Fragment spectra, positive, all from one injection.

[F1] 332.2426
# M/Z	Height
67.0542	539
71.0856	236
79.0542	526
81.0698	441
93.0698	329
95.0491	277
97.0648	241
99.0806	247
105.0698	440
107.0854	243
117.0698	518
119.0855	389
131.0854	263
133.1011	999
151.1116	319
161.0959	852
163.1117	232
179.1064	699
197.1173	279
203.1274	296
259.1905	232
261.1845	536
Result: Assigned ions: 179.1064 C11H15O2+, 161.0959 C11H13O+, 133.1011 C10H13+. C17H34NO5+; most likely C17H30O5 as [M+NH4]+. No structure assigned. Eluted at 5.3 min.

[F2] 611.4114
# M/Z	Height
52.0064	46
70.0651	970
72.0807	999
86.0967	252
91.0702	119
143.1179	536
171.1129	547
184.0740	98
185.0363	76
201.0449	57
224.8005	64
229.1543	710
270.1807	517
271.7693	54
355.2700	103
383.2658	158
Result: Assigned ions: 229.1543 C11H21N2O3+, 72.0807 C4H10N+, 70.0651 C4H8N+. C30H55N6O7+; most likely C30H54N6O7 as [M+H]+. No structure assigned. Eluted at 4.8 min.

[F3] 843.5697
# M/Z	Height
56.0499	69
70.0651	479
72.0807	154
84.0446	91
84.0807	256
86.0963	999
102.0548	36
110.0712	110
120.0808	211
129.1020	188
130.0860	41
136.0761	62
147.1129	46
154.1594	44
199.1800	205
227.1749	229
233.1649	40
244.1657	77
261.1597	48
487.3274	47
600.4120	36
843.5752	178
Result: Main product ions: 227.1749 C12H23N2O2+, 199.1800 C11H23N2O+, 120.0808 C8H10N+, 86.0963 C5H12N+, 84.0807 C5H10N+, 70.0651 C4H8N+. C44H75N8O8+; most likely C44H74N8O8 as [M+H]+. No structure assigned. Eluted at 4.7 min.

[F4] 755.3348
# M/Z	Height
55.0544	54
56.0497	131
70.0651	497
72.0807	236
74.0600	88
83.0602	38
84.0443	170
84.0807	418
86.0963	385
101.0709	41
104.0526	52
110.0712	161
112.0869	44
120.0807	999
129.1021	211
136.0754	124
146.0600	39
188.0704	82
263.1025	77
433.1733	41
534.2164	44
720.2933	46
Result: The ion is C35H47N8O11+. This ion alone may not settle the call. Eluted at 4.8 min.

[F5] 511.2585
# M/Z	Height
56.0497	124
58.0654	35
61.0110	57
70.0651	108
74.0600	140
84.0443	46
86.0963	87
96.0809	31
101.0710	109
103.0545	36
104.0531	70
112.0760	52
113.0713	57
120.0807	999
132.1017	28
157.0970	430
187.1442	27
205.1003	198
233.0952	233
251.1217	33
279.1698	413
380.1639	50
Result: Fragments: 157.0970 C7H13N2O2+, 120.0807 C8H10N+. C24H39N4O6S+; most likely C24H38N4O6S as [M+H]+. No structure assigned. Class: Polypeptides. Eluted at 4.6 min.

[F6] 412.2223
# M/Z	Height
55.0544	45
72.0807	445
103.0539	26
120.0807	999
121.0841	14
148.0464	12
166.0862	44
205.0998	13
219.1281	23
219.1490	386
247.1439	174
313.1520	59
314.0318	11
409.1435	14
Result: C23H30N3O4+; most likely C23H29N3O4 as [M+H]+. No structure assigned. Eluted at 4.5 min.
Structure candidates for C23H29N3O4 [M+H]+, most likely first: Val-Phe-Phe, CC(C)C(N)C(=O)NC(Cc1ccccc1)C(=O)NC(Cc1ccccc1)C(=O)O: 0.30; Phe-Val-Phe, CC(C)C(NC(=O)C(N)Cc1ccccc1)C(=O)NC(Cc1ccccc1)C(=O)O: 0.04; other: 0.66

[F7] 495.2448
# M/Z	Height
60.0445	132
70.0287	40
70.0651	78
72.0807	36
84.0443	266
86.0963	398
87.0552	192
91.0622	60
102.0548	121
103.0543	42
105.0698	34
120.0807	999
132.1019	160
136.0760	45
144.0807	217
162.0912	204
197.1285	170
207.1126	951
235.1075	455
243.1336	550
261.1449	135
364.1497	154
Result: C23H35N4O8+; most likely C23H34N4O8 as [M+H]+. No structure assigned. Class: Polypeptides. Eluted at 4.3 min.
Structure candidates for C23H34N4O8 [M+H]+, most likely first: CC(C)CC(NC(=O)C(CCC(=O)O)NC(=O)C(Cc1ccccc1)NC(=O)C(N)CO)C(=O)O (in silico): 0.12; CCC(C)C(NC(=O)C(CCC(=O)O)NC(=O)C(Cc1ccccc1)NC(=O)C(N)CO)C(=O)O (in silico): 0.05; other: 0.83

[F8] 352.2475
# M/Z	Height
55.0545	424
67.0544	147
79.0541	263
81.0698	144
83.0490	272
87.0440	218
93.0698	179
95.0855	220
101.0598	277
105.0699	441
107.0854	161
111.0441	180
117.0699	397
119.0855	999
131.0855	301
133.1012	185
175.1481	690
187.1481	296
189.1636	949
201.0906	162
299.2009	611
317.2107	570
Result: Assigned ions: 189.1636 C14H21+, 175.1481 C13H19+, 119.0855 C9H11+. C20H34NO4+; most likely C20H30O4 as [M+NH4]+. No structure assigned. Eluted at 5.3 min.

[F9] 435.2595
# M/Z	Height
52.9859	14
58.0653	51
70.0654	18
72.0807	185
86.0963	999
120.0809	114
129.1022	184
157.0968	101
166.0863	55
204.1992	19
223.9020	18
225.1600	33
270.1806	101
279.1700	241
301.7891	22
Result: C22H35N4O5+; most likely C22H34N4O5 as [M+H]+. No structure assigned. Class: Polypeptides. Eluted at 4.5 min.
Structure candidates for C22H34N4O5 [M+H]+, most likely first: CC(C)CC(NC(=O)CNC(=O)C(N)C(C)C)C(=O)NC(Cc1ccccc1)C(=O)O (in silico): 0.14; other: 0.86

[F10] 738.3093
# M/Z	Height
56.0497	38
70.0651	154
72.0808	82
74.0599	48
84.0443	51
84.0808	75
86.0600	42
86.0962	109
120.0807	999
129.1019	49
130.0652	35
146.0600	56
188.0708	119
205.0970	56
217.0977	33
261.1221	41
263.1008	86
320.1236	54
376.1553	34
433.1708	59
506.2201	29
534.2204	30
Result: Fragments: 188.0708 C11H10NO2+, 120.0807 C8H10N+, 70.0651 C4H8N+. C35H44N7O11+; most likely C35H43N7O11 as [M+H]+. No structure assigned. Class: Polypeptides. Eluted at 4.8 min.

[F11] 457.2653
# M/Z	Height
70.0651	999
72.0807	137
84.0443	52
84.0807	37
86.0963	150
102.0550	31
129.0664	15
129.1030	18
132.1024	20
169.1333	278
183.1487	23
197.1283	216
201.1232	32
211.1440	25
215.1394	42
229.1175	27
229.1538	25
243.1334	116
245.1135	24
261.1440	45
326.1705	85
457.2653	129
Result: Fragment formulas: 169.1333 C9H17N2O+, 70.0651 C4H8N+. C21H37N4O7+; most likely C21H36N4O7 as [M+H]+. No structure assigned. Class: Polypeptides. Eluted at 3.9 min.

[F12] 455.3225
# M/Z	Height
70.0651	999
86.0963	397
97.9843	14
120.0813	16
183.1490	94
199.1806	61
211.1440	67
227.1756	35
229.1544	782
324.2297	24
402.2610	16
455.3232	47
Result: Assigned ions: 229.1544 C11H21N2O3+, 70.0651 C4H8N+. The ion is C23H43N4O5+. Class: Polypeptides. Eluted at 4.6 min.

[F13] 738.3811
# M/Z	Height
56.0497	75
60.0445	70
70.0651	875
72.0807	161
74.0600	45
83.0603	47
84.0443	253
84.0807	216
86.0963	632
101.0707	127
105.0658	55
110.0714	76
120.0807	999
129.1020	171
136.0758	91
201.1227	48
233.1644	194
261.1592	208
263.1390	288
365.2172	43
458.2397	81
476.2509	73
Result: Fragments: 263.1390 C14H19N2O3+, 120.0807 C8H10N+, 86.0963 C5H12N+, 70.0651 C4H8N+. C37H52N7O9+; most likely C37H51N7O9 as [M+H]+. No structure assigned. Class: Carboxylic acids and derivatives. Eluted at 4.4 min.
Structure candidates for C37H51N7O9 [M+H]+, most likely first: CC(C)CC(NC(=O)C(N)Cc1ccccc1)C(=O)NC(CO)C(=O)NC(CCC(N)=O)C(=O)N1CCCC1C(=O)NC(Cc1ccccc1)C(=O)O (in silico): 0.11; other: 0.89

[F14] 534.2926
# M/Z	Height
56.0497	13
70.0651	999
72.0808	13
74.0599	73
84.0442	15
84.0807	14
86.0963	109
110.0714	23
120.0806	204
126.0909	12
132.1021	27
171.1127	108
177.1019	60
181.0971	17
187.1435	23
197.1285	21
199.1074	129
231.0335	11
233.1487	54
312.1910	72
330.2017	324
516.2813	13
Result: Fragment formulas: 330.2017 C15H28N3O5+, 120.0806 C8H10N+, 70.0651 C4H8N+. C26H40N5O7+; most likely C26H39N5O7 as [M+H]+. No structure assigned. Eluted at 4.4 min.

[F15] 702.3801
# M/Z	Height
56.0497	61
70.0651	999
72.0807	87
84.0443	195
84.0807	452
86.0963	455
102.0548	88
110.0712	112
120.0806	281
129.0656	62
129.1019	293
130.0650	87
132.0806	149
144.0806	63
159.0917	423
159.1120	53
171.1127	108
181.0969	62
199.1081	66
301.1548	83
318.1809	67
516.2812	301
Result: Assigned ions: 86.0963 C5H12N+, 70.0651 C4H8N+. Ion C43H49FN5O3+; neutral C43H48FN5O3, RDBE 22; structure open. Eluted at 4.6 min.

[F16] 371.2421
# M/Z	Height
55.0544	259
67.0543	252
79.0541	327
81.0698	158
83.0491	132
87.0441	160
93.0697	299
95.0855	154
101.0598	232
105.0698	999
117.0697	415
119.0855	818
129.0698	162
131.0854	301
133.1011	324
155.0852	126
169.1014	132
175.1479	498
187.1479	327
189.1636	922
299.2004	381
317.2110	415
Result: Best ion formula, uncertain: C20H35O6+. This ion alone may not settle the call. Eluted at 5.3 min.

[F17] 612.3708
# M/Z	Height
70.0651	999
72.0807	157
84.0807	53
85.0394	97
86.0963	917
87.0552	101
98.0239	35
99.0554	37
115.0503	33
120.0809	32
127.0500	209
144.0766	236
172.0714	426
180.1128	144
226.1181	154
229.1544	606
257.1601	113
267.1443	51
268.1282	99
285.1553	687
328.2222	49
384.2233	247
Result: Assigned ions: 384.2233 C17H30N5O5+, 285.1553 C12H21N4O4+, 229.1544 C11H21N2O3+, 172.0714 C6H10N3O3+, 86.0963 C5H12N+, 70.0651 C4H8N+. C28H50N7O8+; most likely C28H49N7O8 as [M+H]+. No structure assigned. Eluted at 4.5 min.

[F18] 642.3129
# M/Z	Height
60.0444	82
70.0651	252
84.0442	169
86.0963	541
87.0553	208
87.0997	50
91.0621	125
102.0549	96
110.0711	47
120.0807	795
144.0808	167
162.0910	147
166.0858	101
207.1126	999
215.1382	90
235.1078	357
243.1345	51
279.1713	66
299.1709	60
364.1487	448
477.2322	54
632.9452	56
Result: Fragment formulas: 207.1126 C11H15N2O2+, 120.0807 C8H10N+, 86.0963 C5H12N+. C32H44N5O9+; most likely C32H43N5O9 as [M+H]+. No structure assigned. Eluted at 4.8 min.

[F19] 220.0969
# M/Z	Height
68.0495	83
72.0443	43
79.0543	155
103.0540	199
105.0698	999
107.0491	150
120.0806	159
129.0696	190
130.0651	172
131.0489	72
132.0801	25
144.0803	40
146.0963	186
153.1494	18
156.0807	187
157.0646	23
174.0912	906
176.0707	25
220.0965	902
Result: Fragments: 174.0912 C11H12NO+, 105.0698 C8H9+. The ion is C12H14NO3+. Class: Carboxylic acids and derivatives. Eluted at 4.3 min.

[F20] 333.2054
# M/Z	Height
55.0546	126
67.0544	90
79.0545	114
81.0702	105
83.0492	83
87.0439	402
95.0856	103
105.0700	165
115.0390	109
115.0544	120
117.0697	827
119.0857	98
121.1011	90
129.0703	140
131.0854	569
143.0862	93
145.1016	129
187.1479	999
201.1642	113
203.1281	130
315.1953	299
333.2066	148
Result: Assigned ions: 187.1479 C14H19+, 131.0854 C10H11+, 117.0697 C9H9+. The ion is C20H29O4+. Eluted at 5.4 min.

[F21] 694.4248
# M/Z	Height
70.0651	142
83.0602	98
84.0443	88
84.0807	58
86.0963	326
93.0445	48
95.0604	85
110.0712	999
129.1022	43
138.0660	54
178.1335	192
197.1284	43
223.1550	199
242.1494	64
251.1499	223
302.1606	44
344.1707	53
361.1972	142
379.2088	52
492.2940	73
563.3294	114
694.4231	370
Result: Assigned ions: 251.1499 C12H19N4O2+, 223.1550 C11H19N4O+, 110.0712 C5H8N3+, 86.0963 C5H12N+. C32H56N9O8+; most likely C32H55N9O8 as [M+H]+. No structure assigned. Eluted at 4.3 min.

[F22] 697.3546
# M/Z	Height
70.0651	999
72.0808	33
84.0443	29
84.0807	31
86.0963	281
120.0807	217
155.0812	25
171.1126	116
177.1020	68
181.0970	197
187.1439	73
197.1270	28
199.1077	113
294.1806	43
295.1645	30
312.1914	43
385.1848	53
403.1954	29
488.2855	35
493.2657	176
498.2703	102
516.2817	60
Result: Assigned ions: 493.2657 C24H37N4O7+, 181.0970 C9H13N2O2+, 171.1126 C8H15N2O2+, 120.0807 C8H10N+, 86.0963 C5H12N+, 70.0651 C4H8N+. C35H49N6O9+; most likely C35H48N6O9 as [M+H]+. No structure assigned. Class: Carboxylic acids and derivatives. Eluted at 4.5 min.
Structure candidates for C35H48N6O9 [M+H]+, most likely first: CCC(C)C(NC(=O)C(NC(=O)C1CCCN1C(=O)C(Cc1ccccc1)NC(=O)CN)C(C)O)C(=O)NC(Cc1ccc(O)cc1)C(=O)O (in silico): 0.19; other: 0.81

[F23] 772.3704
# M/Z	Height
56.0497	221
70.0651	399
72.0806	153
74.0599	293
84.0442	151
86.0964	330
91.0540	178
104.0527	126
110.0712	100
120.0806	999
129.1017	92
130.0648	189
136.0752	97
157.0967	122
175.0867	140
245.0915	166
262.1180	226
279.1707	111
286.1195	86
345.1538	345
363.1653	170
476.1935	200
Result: Main product ions: 120.0806 C8H10N+, 86.0964 C5H12N+, 70.0651 C4H8N+. C37H54N7O9S+; most likely C37H53N7O9S as [M+H]+. No structure assigned. Eluted at 5.0 min.

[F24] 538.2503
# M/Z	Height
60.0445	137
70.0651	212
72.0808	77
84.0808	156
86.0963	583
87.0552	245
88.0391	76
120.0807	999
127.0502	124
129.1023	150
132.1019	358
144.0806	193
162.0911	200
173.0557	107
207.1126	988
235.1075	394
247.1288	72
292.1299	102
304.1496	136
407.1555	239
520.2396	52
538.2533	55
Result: Peaks explained: 207.1126 C11H15N2O2+, 120.0807 C8H10N+. C24H36N5O9+; most likely C24H35N5O9 as [M+H]+. No structure assigned. Eluted at 4.1 min.
Structure candidates for C24H35N5O9 [M+H]+, most likely first: CC(C)CC(NC(=O)C(CC(=O)O)NC(=O)CNC(=O)C(Cc1ccccc1)NC(=O)C(N)CO)C(=O)O (in silico): 0.10; CCC(C)C(NC(=O)C(CC(=O)O)NC(=O)CNC(=O)C(Cc1ccccc1)NC(=O)C(N)CO)C(=O)O (in silico): 0.03; other: 0.87

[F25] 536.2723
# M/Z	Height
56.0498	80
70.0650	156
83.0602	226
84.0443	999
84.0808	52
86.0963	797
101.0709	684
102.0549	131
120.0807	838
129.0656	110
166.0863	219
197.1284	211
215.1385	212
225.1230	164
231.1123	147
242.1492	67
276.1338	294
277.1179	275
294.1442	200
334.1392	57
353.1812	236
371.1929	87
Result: Main product ions: 120.0807 C8H10N+, 86.0963 C5H12N+, 84.0443 C4H6NO+. C25H38N5O8+; most likely C25H37N5O8 as [M+H]+. No structure assigned. Eluted at 4.2 min.
Structure candidates for C25H37N5O8 [M+H]+, most likely first: CC(C)CC(NC(=O)C(N)CCC(=O)O)C(=O)NC(CCC(N)=O)C(=O)NC(Cc1ccccc1)C(=O)O (in silico): 0.15; other: 0.85

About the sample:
Organism or sample type: Mus musculus
Mass spectrometer: Q Exactive
Preparation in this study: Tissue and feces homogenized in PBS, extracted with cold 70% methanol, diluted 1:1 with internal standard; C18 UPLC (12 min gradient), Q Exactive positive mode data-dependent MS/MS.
Run details: extract: 70% methanol; material: duodenum; genotype: wild type
Study: BAAT knockout mouse metabolome
Tags: Mouse, bile acid, BAAT
MassIVE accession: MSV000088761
